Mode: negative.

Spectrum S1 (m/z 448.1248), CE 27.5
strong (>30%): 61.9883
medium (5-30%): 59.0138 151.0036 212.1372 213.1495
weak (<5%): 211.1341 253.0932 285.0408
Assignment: Formula only (level 4): ion C21H22NO10-; adduct uncertain.
Peaks: 285.0408 C15H9O6-; 59.0138 C2H3O2-

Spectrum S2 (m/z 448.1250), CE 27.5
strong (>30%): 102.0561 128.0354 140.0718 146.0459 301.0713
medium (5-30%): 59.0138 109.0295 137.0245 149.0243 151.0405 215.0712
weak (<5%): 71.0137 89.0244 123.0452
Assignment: Ion formula C21H22NO10-; adduct and structure open.
Peaks: 301.0713 C16H13O6-; 215.0712 C13H11O3-; 151.0405 C8H7O3-; 149.0243 C8H5O3-; 146.0459 C5H8NO4-; 140.0718 C7H10NO2-; 137.0245 C7H5O3-; 128.0354 C5H6NO3-; 123.0452 C7H7O2-; 109.0295 C6H5O2-; 102.0561 C4H8NO2-; 89.0244 C3H5O3-; 71.0137 C3H3O2-; 59.0138 C2H3O2-

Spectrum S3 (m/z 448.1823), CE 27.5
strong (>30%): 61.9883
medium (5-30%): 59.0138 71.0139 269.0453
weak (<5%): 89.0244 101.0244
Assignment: Precursor ion composition C19H30NO11-; no structure assigned.
Peaks: 101.0244 C4H5O3-; 89.0244 C3H5O3-; 71.0139 C3H3O2-; 59.0138 C2H3O2-

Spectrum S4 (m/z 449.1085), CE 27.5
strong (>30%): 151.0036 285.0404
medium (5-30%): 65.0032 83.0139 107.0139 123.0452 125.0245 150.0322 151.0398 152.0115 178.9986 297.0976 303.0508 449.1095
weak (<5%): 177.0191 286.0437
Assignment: Level 2: Astilbin | C21H22O11 | [M-H]- | CC1OC(OC2C(=O)c3c(O)cc(O)cc3OC2c2ccc(O)c(O)c2)C(O)C(O)C1O A positional isomer or stereoisomer could give the same spectrum.
Peaks: 449.1095 C21H21O11- precursor; 303.0508 C15H11O7-; 297.0976 C14H17O7-; 285.0404 C15H9O6-; 177.0191 C9H5O4-; 152.0115 C7H4O4-•; 151.0398 C8H7O3-; 150.0322 C8H6O3-•; 125.0245 C6H5O3-; 123.0452 C7H7O2-; 83.0139 C4H3O2-; 65.0032 C4HO-

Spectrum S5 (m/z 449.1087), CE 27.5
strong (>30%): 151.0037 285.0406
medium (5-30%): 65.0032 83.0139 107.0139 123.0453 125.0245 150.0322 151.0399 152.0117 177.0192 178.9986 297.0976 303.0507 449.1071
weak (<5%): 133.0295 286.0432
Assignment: Putatively Astilbin (C21H22O11, [M-H]-): CC1OC(OC2C(=O)c3c(O)cc(O)cc3OC2c2ccc(O)c(O)c2)C(O)C(O)C1O Regioisomers cannot be ruled out by MS2. Belongs to Flavonoids.
Peaks: 449.1071 C21H21O11- precursor; 303.0507 C15H11O7-; 297.0976 C14H17O7-; 285.0406 C15H9O6-; 177.0192 C9H5O4-; 152.0117 C7H4O4-•; 151.0399 C8H7O3-; 150.0322 C8H6O3-•; 133.0295 C8H5O2-; 125.0245 C6H5O3-; 123.0453 C7H7O2-; 83.0139 C4H3O2-; 65.0032 C4HO-

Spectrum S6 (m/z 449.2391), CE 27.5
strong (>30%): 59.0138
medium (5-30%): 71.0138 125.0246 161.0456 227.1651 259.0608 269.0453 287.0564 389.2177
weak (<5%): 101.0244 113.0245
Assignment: Ion formula C21H37O10-; adduct and structure open.
Chance of each structure for C19H34O8 [M+CH3COO]-: 7-Megastigmene-3,6,9-triol 9-glucoside, CC(C=CC1(O)C(C)CC(O)CC1(C)C)OC1OC(CO)C(O)C(O)C1O (9%); Rehmaionoside B, CC(O)C=CC1(O)C(C)(C)CCCC1(C)OC1OC(CO)C(O)C(O)C1O (4%); none of these (87%)
Peaks: 389.2177 C19H33O8- loss of C2H4O2; 227.1651 C13H23O3-; 161.0456 C6H9O5-; 125.0246 C6H5O3-; 113.0245 C5H5O3-; 101.0244 C4H5O3-; 71.0138 C3H3O2-; 59.0138 C2H3O2-

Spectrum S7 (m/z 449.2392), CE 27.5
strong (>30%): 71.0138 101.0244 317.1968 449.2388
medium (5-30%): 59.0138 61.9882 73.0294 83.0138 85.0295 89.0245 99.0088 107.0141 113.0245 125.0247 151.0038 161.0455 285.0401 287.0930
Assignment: Ion formula C21H37O10-; adduct and structure open.
Peaks: 449.2388 C21H37O10- precursor; 317.1968 C16H29O6-; 161.0455 C6H9O5-; 125.0247 C6H5O3-; 113.0245 C5H5O3-; 101.0244 C4H5O3-; 99.0088 C4H3O3-; 89.0245 C3H5O3-; 85.0295 C4H5O2-; 83.0138 C4H3O2-; 73.0294 C3H5O2-; 71.0138 C3H3O2-; 59.0138 C2H3O2-

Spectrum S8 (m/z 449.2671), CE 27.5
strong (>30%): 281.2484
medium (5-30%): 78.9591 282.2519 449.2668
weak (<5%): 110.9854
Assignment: Ion C22H42O7P-, likely [M-H]- of C22H43O7P; structure open. Class: Glycerophospholipids.
Chance of each structure for C22H43O7P [M-H]-: CCCCCCCCC=CCCCCCCCC(=O)OCC(O)COP(=O)(O)OC (47%); CCCCCCCCC=CCCCCCCCC(=O)OC(CO)COP(=O)(O)OC (17%); (2-methoxy-3-phosphonooxypropyl) (Z)-octadec-9-enoate, CCCCCCCCC=CCCCCCCCC(=O)OCC(COP(=O)(O)O)OC (4%); none of these (32%)
Peaks: 449.2668 C22H42O7P- precursor; 281.2484 C18H33O2-; 110.9854 CH4O4P-; 78.9591 O3P-

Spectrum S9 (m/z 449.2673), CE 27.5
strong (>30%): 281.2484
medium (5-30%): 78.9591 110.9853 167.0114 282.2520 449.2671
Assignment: Ion C22H42O7P-, likely [M-H]- of C22H43O7P; structure open. Class: Glycerophospholipids.
Chance of each structure for C22H43O7P [M-H]-: CCCCCCCCC=CCCCCCCCC(=O)OCC(O)COP(=O)(O)OC (47%); CCCCCCCCC=CCCCCCCCC(=O)OC(CO)COP(=O)(O)OC (17%); (2-methoxy-3-phosphonooxypropyl) (Z)-octadec-9-enoate, CCCCCCCCC=CCCCCCCCC(=O)OCC(COP(=O)(O)O)OC (4%); none of these (32%)
Peaks: 449.2671 C22H42O7P- precursor; 281.2484 C18H33O2-; 167.0114 C4H8O5P-; 110.9853 CH4O4P-; 78.9591 O3P-

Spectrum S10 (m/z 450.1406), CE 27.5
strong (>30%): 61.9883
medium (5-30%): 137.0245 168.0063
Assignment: The ion is best explained as C21H24NO10-.
Peaks: 137.0245 C7H5O3-

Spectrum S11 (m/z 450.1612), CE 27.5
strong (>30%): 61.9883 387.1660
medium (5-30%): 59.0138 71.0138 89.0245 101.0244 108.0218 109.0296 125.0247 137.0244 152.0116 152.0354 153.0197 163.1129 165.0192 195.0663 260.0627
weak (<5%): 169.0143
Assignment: Level 4: C18H28NO12-.
Peaks: 260.0627 C6H14NO10-; 195.0663 C10H11O4-; 169.0143 C7H5O5-; 165.0192 C8H5O4-; 163.1129 C11H15O-; 153.0197 C7H5O4-; 152.0354 C7H6NO3-; 152.0116 C7H4O4-•; 137.0244 C7H5O3-; 125.0247 C6H5O3-; 109.0296 C6H5O2-; 108.0218 C6H4O2-•; 101.0244 C4H5O3-; 89.0245 C3H5O3-; 71.0138 C3H3O2-; 59.0138 C2H3O2-

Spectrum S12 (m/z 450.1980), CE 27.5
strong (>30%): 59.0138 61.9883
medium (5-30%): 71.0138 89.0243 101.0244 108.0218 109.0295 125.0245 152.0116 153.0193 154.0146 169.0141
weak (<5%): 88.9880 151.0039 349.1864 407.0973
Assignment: Formula only (level 4): ion C19H32NO11-; adduct uncertain.
Peaks: 349.1864 C16H29O8-; 169.0141 C7H5O5-; 154.0146 C6H4NO4-; 153.0193 C7H5O4-; 125.0245 C6H5O3-; 109.0295 C6H5O2-; 101.0244 C4H5O3-; 89.0243 C3H5O3-; 88.9880 C2HO4-; 71.0138 C3H3O2-; 59.0138 C2H3O2-

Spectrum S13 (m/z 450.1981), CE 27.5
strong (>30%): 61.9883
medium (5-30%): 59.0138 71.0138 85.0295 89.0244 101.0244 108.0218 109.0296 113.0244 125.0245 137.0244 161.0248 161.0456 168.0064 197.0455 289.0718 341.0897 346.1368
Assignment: Level 4: C19H32NO11-.
Peaks: 346.1368 C11H24NO11-; 197.0455 C9H9O5-; 161.0456 C6H9O5-; 161.0248 C9H5O3-; 137.0244 C7H5O3-; 125.0245 C6H5O3-; 113.0244 C5H5O3-; 109.0296 C6H5O2-; 108.0218 C6H4O2-•; 101.0244 C4H5O3-; 89.0244 C3H5O3-; 85.0295 C4H5O2-; 71.0138 C3H3O2-; 59.0138 C2H3O2-

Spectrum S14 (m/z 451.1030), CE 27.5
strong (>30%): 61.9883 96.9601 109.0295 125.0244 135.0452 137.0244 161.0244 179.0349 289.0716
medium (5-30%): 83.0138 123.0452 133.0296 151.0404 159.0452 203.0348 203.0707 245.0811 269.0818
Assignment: Ion formula C24H19O9-; adduct and structure open.
Peaks: 289.0716 C15H13O6-; 269.0818 C16H13O4-; 203.0707 C12H11O3-; 203.0348 C11H7O4-; 179.0349 C9H7O4-; 161.0244 C9H5O3-; 159.0452 C10H7O2-; 151.0404 C8H7O3-; 137.0244 C7H5O3-; 135.0452 C8H7O2-; 133.0296 C8H5O2-; 125.0244 C6H5O3-; 123.0452 C7H7O2-; 109.0295 C6H5O2-; 83.0138 C4H3O2-

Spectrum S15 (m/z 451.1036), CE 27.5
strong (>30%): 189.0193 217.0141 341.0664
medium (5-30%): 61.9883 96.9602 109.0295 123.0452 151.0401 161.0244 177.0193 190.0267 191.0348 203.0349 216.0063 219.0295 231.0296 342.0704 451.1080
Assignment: Ion formula C24H19O9-; adduct and structure open. Class: Flavonoids.
Peaks: 451.1080 C24H19O9- precursor; 341.0664 C18H13O7-; 231.0296 C12H7O5-; 219.0295 C11H7O5-; 203.0349 C11H7O4-; 191.0348 C10H7O4-; 190.0267 C10H6O4-•; 177.0193 C9H5O4-; 161.0244 C9H5O3-; 151.0401 C8H7O3-; 123.0452 C7H7O2-; 109.0295 C6H5O2-

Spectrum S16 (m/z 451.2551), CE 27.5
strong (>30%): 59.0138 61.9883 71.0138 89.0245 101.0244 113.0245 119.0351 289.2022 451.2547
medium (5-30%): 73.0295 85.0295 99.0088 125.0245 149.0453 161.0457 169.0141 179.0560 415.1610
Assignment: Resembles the [M-H]- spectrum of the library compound (CCCCCCCCCCCCOC1OC(CO)C(OC2OC(CO)C(O)C(O)C2O)C(O)C1O, m/z 509.2967); the precursor differs by -C3H6O. That gives C21H40O10 ([M-H]-). The link is tentative.
Peaks: 451.2547 C21H39O10- precursor; 289.2022 C15H29O5-; 179.0560 C6H11O6-; 161.0457 C6H9O5-; 149.0453 C5H9O5-; 119.0351 C4H7O4-; 113.0245 C5H5O3-; 101.0244 C4H5O3-; 99.0088 C4H3O3-; 89.0245 C3H5O3-; 85.0295 C4H5O2-; 73.0295 C3H5O2-; 71.0138 C3H3O2-; 59.0138 C2H3O2-

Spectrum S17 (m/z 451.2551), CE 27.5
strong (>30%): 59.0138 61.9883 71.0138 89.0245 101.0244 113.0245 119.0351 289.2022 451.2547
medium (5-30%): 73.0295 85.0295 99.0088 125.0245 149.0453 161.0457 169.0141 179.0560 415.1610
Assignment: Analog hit: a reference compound | CCCCCCCCCCCCOC1OC(CO)C(OC2OC(CO)C(O)C(O)C2O)C(O)C1O | [M-H]- | delta -58.0419 | -C3H6O. So [M-H]- of C21H40O10. Treat the relationship as a lead only.
Peaks: 451.2547 C21H39O10- precursor; 289.2022 C15H29O5-; 179.0560 C6H11O6-; 161.0457 C6H9O5-; 149.0453 C5H9O5-; 119.0351 C4H7O4-; 113.0245 C5H5O3-; 101.0244 C4H5O3-; 99.0088 C4H3O3-; 89.0245 C3H5O3-; 85.0295 C4H5O2-; 73.0295 C3H5O2-; 71.0138 C3H3O2-; 59.0138 C2H3O2-

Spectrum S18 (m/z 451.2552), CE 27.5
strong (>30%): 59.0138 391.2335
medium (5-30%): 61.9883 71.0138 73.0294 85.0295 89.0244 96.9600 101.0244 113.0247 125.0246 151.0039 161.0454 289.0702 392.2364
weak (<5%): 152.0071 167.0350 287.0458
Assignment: Level 3: related to the [M+HCOO]- ion of a known compound, CC(O)CCC1C(COC2OC(CO)C(O)C(O)C2O)CC(O)CC1(C)C, with +CH2 (+14.0157 Da). That gives C20H38O8 ([M+HCOO]-). The formula is firmer than the structure. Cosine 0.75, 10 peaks.
Peaks: 391.2335 C19H35O8- loss of C2H4O2; 161.0454 C6H9O5-; 113.0247 C5H5O3-; 101.0244 C4H5O3-; 89.0244 C3H5O3-; 85.0295 C4H5O2-; 73.0294 C3H5O2-; 71.0138 C3H3O2-; 59.0138 C2H3O2-

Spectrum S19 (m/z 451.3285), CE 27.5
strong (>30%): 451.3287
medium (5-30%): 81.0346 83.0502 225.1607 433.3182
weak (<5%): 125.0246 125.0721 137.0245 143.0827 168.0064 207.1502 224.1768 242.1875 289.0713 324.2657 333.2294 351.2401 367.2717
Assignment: Ion formula C24H43N4O4-; adduct and structure open. Class: Lactams.
Peaks: 451.3287 C24H43N4O4- precursor; 433.3182 C24H41N4O3- loss of H2O; 367.2717 C19H35N4O3- loss of C5H8O; 351.2401 C18H31N4O3-; 333.2294 C18H29N4O2-; 324.2657 C18H34N3O2-; 242.1875 C12H24N3O2-; 225.1607 C12H21N2O2-; 224.1768 C12H22N3O-; 207.1502 C12H19N2O-; 143.0827 C6H11N2O2-; 137.0245 C7H5O3-; 125.0721 C6H9N2O-; 125.0246 C6H5O3-; 83.0502 C5H7O-; 81.0346 C5H5O-

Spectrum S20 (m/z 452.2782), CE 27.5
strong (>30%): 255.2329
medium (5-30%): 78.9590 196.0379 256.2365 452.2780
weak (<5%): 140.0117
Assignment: Lipid: LPE 16:0 (C21H44NO7P, [M-H]-).
Peaks: 452.2780 C21H43NO7P- precursor; 255.2329 C16H31O2-; 196.0379 C5H11NO5P-; 140.0117 C2H7NO4P-; 78.9590 O3P-

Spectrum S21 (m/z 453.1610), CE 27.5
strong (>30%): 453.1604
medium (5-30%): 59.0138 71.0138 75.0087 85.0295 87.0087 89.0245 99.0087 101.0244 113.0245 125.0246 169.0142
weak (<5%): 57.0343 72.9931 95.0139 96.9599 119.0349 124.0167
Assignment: Ion formula probably C18H29O13-.
Peaks: 453.1604 C18H29O13- precursor; 169.0142 C7H5O5-; 125.0246 C6H5O3-; 124.0167 C6H4O3-•; 119.0349 C4H7O4-; 113.0245 C5H5O3-; 101.0244 C4H5O3-; 99.0087 C4H3O3-; 95.0139 C5H3O2-; 89.0245 C3H5O3-; 87.0087 C3H3O3-; 85.0295 C4H5O2-; 75.0087 C2H3O3-; 72.9931 C2HO3-; 71.0138 C3H3O2-; 59.0138 C2H3O2-; 57.0343 C3H5O-

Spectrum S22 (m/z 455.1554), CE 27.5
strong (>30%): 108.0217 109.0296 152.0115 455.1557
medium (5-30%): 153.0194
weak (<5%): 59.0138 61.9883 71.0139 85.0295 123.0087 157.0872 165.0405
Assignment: Ion C21H27O11-, likely [M-H]- of C21H28O11; structure open.
Peaks: 455.1557 C21H27O11- precursor; 165.0405 C5H9O6-; 157.0872 C8H13O3-; 153.0194 C7H5O4-; 152.0115 C7H4O4-•; 109.0296 C6H5O2-; 108.0217 C6H4O2-•; 85.0295 C4H5O2-; 71.0139 C3H3O2-; 59.0138 C2H3O2-

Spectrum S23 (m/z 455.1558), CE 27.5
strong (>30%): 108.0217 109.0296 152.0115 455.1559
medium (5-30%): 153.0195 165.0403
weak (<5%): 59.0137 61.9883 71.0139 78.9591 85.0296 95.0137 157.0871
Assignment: Ion C21H27O11-, likely [M-H]- of C21H28O11; structure open.
Peaks: 455.1559 C21H27O11- precursor; 165.0403 C5H9O6-; 157.0871 C8H13O3-; 153.0195 C7H5O4-; 152.0115 C7H4O4-•; 109.0296 C6H5O2-; 108.0217 C6H4O2-•; 95.0137 C5H3O2-; 85.0296 C4H5O2-; 71.0139 C3H3O2-; 59.0137 C2H3O2-

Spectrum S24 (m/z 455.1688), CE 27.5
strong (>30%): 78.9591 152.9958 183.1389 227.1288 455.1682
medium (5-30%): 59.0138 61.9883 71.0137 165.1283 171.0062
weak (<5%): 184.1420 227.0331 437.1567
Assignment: Ion formula C18H32O11P-; adduct and structure open. Class: Glycerophospholipids.
Peaks: 455.1682 C18H32O11P- precursor; 227.1288 C12H19O4-; 227.0331 C6H12O7P-; 183.1389 C11H19O2-; 171.0062 C3H8O6P-; 165.1283 C11H17O-; 152.9958 C3H6O5P-; 78.9591 O3P-; 71.0137 C3H3O2-; 59.0138 C2H3O2-

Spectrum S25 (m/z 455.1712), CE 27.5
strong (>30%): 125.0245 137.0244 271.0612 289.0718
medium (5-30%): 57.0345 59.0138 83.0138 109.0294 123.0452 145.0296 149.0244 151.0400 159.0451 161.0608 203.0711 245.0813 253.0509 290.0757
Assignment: Ion C25H27O8-, likely [M-H]- of C25H28O8; structure open. Class: Flavonoids.
Peaks: 289.0718 C15H13O6-; 271.0612 C15H11O5-; 253.0509 C15H9O4-; 245.0813 C14H13O4-; 203.0711 C12H11O3-; 161.0608 C10H9O2-; 159.0451 C10H7O2-; 151.0400 C8H7O3-; 149.0244 C8H5O3-; 145.0296 C9H5O2-; 137.0244 C7H5O3-; 125.0245 C6H5O3-; 123.0452 C7H7O2-; 109.0294 C6H5O2-; 83.0138 C4H3O2-; 59.0138 C2H3O2-; 57.0345 C3H5O-

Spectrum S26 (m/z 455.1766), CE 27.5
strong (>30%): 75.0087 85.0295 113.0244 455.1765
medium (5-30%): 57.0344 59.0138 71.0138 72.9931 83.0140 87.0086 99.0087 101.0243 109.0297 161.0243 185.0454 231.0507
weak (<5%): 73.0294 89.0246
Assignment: Level 3: related to the [M+HCOO]- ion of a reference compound, C=CC(C)(C)OC1OC(COC2OCC(O)(CO)C2O)C(O)C(O)C1O, with +CH2O (+30.0106 Da). Formula C17H30O11, [M+HCOO]-. The scaffold is a hypothesis. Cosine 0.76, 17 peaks.
Peaks: 455.1765 C18H31O13- precursor; 113.0244 C5H5O3-; 101.0243 C4H5O3-; 99.0087 C4H3O3-; 89.0246 C3H5O3-; 87.0086 C3H3O3-; 85.0295 C4H5O2-; 83.0140 C4H3O2-; 75.0087 C2H3O3-; 73.0294 C3H5O2-; 71.0138 C3H3O2-; 59.0138 C2H3O2-; 57.0344 C3H5O-

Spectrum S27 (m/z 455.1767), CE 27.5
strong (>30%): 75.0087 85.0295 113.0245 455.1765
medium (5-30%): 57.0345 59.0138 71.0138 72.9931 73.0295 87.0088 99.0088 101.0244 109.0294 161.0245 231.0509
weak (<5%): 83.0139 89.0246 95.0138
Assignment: Ion C18H31O13-, likely [M-H]- of C18H32O13; structure open.
Peaks: 455.1765 C18H31O13- precursor; 231.0509 C9H11O7-; 161.0245 C9H5O3-; 113.0245 C5H5O3-; 109.0294 C6H5O2-; 101.0244 C4H5O3-; 99.0088 C4H3O3-; 95.0138 C5H3O2-; 89.0246 C3H5O3-; 87.0088 C3H3O3-; 85.0295 C4H5O2-; 83.0139 C4H3O2-; 75.0087 C2H3O3-; 73.0295 C3H5O2-; 72.9931 C2HO3-; 71.0138 C3H3O2-; 59.0138 C2H3O2-; 57.0345 C3H5O-

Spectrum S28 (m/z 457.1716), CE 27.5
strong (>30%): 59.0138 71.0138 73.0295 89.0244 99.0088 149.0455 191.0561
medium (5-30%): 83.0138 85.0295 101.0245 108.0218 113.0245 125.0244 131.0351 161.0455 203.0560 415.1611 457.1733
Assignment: Level 3: related to the [M-H]- ion of Phenylethanol + Hex-Pen, OCC1(O)COC(OCC2OC(OCCc3ccccc3)C(O)C(O)C2O)C1O, with +C2H2O (+42.0106 Da). Formula C21H30O11, [M-H]-. Most simply an acetyl group added, position undetermined. The formula is firmer than the structure. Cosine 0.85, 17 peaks.
Peaks: 457.1733 C21H29O11- precursor; 203.0560 C8H11O6-; 191.0561 C7H11O6-; 161.0455 C6H9O5-; 149.0455 C5H9O5-; 131.0351 C5H7O4-; 125.0244 C6H5O3-; 113.0245 C5H5O3-; 101.0245 C4H5O3-; 99.0088 C4H3O3-; 89.0244 C3H5O3-; 85.0295 C4H5O2-; 83.0138 C4H3O2-; 73.0295 C3H5O2-; 71.0138 C3H3O2-; 59.0138 C2H3O2-

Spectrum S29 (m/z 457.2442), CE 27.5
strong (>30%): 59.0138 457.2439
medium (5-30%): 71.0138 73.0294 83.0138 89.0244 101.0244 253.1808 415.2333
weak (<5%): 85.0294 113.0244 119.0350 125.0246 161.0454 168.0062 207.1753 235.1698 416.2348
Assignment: Ion C23H37O9-, likely [M-H]- of C23H38O9; structure open.
Peaks: 457.2439 C23H37O9- precursor; 415.2333 C21H35O8- loss of C2H2O; 253.1808 C15H25O3-; 235.1698 C15H23O2-; 207.1753 C14H23O-; 161.0454 C6H9O5-; 125.0246 C6H5O3-; 119.0350 C4H7O4-; 113.0244 C5H5O3-; 101.0244 C4H5O3-; 89.0244 C3H5O3-; 85.0294 C4H5O2-; 83.0138 C4H3O2-; 73.0294 C3H5O2-; 71.0138 C3H3O2-; 59.0138 C2H3O2-

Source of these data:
Species named by the depositors: Saraca dives
Instrument: Q Exactive
Dataset: Reference metabolome of Saraca dives, several tissues, redundant spectra removed
